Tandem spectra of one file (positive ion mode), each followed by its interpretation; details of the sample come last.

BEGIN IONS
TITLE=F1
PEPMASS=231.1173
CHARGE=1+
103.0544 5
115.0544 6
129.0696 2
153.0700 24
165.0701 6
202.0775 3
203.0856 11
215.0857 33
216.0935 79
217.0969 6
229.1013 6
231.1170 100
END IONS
Assigned ions: 215.0857 C17H11+, 153.0700 C12H9+. Ion formula C18H15+; adduct and structure open. Confidence 1.00. Retention 244 s.

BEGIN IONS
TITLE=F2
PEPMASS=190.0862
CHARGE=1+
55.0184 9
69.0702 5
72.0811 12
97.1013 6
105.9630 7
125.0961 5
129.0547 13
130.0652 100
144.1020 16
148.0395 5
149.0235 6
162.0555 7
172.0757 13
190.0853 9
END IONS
Fragment formulas: 172.0757 C11H10NO+, 162.0555 C9H8NO2+, 130.0652 C9H8N+, 55.0184 C3H3O+. C11H12NO2+; most likely C11H11NO2 as [M+H]+. No structure assigned. Confidence 0.90. Retention 278 s.
Structure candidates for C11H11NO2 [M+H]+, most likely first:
Indole-3-propionic acid, O=C(O)CCc1c[nH]c2ccccc12 (0.26)
other (0.74)

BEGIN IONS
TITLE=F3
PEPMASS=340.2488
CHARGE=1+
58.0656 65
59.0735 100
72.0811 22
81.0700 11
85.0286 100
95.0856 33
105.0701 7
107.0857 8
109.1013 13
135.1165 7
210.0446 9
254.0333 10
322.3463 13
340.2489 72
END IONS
Fragment formulas: 95.0856 C7H11+, 85.0286 C4H5O2+, 72.0811 C4H10N+, 58.0656 C3H8N+. Ion formula C19H34NO4+; adduct and structure open. Confidence 1.00. Retention 294 s.

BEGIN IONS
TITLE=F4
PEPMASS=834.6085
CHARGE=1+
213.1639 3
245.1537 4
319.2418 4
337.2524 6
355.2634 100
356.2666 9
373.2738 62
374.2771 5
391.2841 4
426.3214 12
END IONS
Main product ions: 426.3214 C24H44NO5+, 373.2738 C24H37O3+, 355.2634 C24H35O2+, 337.2524 C24H33O+. Ion formula C48H84NO10+; adduct and structure open. Confidence 0.95. Retention 258 s.

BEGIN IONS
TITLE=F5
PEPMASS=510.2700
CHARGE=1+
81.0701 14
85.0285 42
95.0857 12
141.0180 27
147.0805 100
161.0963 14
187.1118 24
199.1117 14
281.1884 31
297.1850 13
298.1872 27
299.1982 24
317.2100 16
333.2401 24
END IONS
Peaks explained: 317.2100 C20H29O3+, 298.1872 C12H28NO7+, 187.1118 C13H15O+, 147.0805 C10H11O+, 141.0180 C6H5O4+, 85.0285 C4H5O2+. Ion formula C26H40NO9+; adduct and structure open. Confidence 0.97. Retention 253 s.

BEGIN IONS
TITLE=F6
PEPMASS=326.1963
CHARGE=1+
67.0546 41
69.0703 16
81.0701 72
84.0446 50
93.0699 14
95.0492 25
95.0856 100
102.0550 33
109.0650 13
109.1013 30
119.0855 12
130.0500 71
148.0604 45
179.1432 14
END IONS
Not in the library, but it fragments like FA 12:2 amide of aminoadipate offset by -14.0157 = -CH2. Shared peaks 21, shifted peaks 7. Likely C17H27NO5, observed as [M+H]+. The formula is firmer than the structure. Retention 275 s.

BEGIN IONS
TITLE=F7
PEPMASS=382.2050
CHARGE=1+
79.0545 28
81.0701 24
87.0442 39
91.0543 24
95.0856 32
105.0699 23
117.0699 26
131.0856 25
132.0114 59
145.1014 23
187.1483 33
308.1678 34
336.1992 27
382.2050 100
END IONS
Fragment formulas: 308.1678 C17H26NO2S+, 187.1483 C14H19+, 132.0114 C4H6NO2S+, 87.0442 C4H7O2+. Tentative composition C20H32NO4S+. Confidence 0.80. Retention 259 s.
Structure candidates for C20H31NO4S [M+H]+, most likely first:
C=C1CCCC2(C)CC3OC(=O)C(CNC4(C)CCS(=O)(=O)C4)C3CC12 (0.39)
other (0.61)

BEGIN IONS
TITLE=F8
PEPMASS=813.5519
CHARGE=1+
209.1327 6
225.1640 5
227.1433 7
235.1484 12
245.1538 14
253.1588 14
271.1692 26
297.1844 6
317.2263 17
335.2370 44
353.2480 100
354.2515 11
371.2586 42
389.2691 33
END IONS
Main product ions: 371.2586 C24H35O3+, 353.2480 C24H33O2+, 335.2370 C24H31O+. Ion formula C48H77O10+; adduct and structure open. Likely class: Steroids and steroid derivatives. Confidence 1.00. Retention 239 s.

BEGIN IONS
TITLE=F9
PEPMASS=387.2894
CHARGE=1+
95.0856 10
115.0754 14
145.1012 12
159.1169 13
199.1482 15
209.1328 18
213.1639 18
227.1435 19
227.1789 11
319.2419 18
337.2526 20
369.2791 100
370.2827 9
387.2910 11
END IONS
Fragment formulas: 369.2791 C25H37O2+, 337.2526 C24H33O+, 319.2419 C24H31+, 227.1435 C16H19O+, 213.1639 C16H21+, 209.1328 C16H17+. Ion formula C25H39O3+; adduct and structure open. Confidence 1.00. Retention 295 s.

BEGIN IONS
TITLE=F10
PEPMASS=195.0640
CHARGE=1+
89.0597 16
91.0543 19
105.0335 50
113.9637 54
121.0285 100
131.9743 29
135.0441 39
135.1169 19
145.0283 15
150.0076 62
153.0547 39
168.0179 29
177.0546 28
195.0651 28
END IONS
Assigned ions: 153.0547 C8H9O3+, 135.0441 C8H7O2+, 121.0285 C7H5O2+, 105.0335 C7H5O+. C10H11O4+; most likely C10H10O4 as [M+H]+. No structure assigned. Confidence 0.91. Retention 284 s.

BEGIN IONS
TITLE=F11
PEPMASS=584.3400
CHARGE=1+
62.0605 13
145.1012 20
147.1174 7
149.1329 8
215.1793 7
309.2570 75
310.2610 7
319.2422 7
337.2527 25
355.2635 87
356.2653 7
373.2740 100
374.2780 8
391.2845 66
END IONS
Fragments: 391.2845 C24H39O4+, 373.2740 C24H37O3+, 355.2635 C24H35O2+, 309.2570 C23H33+. C30H50NO10+; most likely C30H46O10 as [M+NH4]+. No structure assigned. Likely class: Steroids and steroid derivatives. Confidence 0.94. Retention 242 s.

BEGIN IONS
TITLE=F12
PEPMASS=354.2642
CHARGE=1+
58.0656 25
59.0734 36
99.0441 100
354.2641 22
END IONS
Fragments: 99.0441 C5H7O2+, 58.0656 C3H8N+. Tentative composition C20H36NO4+. Confidence 0.79. Retention 273 s.

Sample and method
Species: Homo sapiens
Acquired on: Q Exactive
Clinical group: healthy
Method: C18 positive ESI, Q Exactive
Extract: methanol
Material: urine
Title: Amerindians UrbanizationGradient
Tags: feces, urine, skin, urban
